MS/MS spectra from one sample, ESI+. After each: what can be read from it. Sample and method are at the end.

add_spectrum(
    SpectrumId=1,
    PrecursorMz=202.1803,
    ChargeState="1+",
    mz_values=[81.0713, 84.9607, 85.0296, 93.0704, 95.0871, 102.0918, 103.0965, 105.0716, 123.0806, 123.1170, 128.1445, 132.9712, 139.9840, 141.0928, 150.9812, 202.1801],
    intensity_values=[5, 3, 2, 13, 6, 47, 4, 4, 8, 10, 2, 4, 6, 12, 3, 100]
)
Composition C11H24NO2+; not identified further. Confidence 1.00. Eluted at 0.7 min.
Peak assignments: 85.0296: C4H5O2+; 93.0704: C7H9+; 202.1801: C11H24NO2+ precursor

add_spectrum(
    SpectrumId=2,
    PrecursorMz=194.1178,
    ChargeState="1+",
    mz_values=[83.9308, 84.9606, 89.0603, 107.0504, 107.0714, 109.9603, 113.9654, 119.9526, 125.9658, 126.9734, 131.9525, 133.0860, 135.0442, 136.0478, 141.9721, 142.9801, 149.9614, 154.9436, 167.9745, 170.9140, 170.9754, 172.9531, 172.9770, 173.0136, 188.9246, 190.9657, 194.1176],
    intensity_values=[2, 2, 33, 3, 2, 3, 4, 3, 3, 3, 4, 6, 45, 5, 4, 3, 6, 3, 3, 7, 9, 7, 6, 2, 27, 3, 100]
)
Composition C11H16NO2+; not identified further. Confidence 0.90. Eluted at 0.5 min.
Peak assignments: 107.0504: C7H7O+ (C4H9NO lost); 135.0442: C8H7O2+ (C3H9N lost); 194.1176: C11H16NO2+ precursor

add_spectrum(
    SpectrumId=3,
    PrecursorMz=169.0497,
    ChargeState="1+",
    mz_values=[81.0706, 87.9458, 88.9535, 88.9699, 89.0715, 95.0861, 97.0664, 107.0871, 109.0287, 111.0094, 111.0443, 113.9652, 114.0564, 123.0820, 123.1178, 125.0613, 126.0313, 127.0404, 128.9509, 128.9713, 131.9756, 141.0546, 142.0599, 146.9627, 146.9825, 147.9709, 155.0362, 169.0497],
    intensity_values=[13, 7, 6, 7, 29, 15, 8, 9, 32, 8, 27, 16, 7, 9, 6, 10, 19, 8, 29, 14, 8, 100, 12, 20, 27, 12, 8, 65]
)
C8H9O4+; most likely C8H8O4 as [M+H]+. No structure assigned. Confidence 0.95. Eluted at 0.5 min.
Possible structures for C8H8O4 [M+H]+ (probability): 2,5-Dimethoxy-1,4-benzoquinone, COC1=CC(=O)C(OC)=CC1=O: 0.08; 2,6-Dimethoxyquinone, COC1=CC(=O)C=C(OC)C1=O: 0.07; 4,5-dimethoxycyclohexa-3,5-diene-1,2-dione, COC1=CC(=O)C(=O)C=C1OC: 0.06; 3,5-dimethoxycyclohexa-3,5-diene-1,2-dione, COC1=CC(=O)C(=O)C(OC)=C1: 0.04; none of these: 0.75
Peak assignments: 81.0706: C6H9+ (C2O4 lost); 109.0287: C6H5O2+ (C2H4O2 lost); 111.0443: C6H7O2+ (C2H2O2 lost); 126.0313: C6H6O3+•; 127.0404: C6H7O3+ (C2H2O lost); 141.0546: C7H9O3+ (CO lost); 169.0497: C8H9O4+ precursor

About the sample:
Listed for the study as a whole: Homo sapiens, environmental samples
MS platform: Orbitrap (Q-Exactive)
Study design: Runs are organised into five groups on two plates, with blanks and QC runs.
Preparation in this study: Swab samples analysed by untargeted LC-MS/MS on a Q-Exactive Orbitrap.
Material: swab
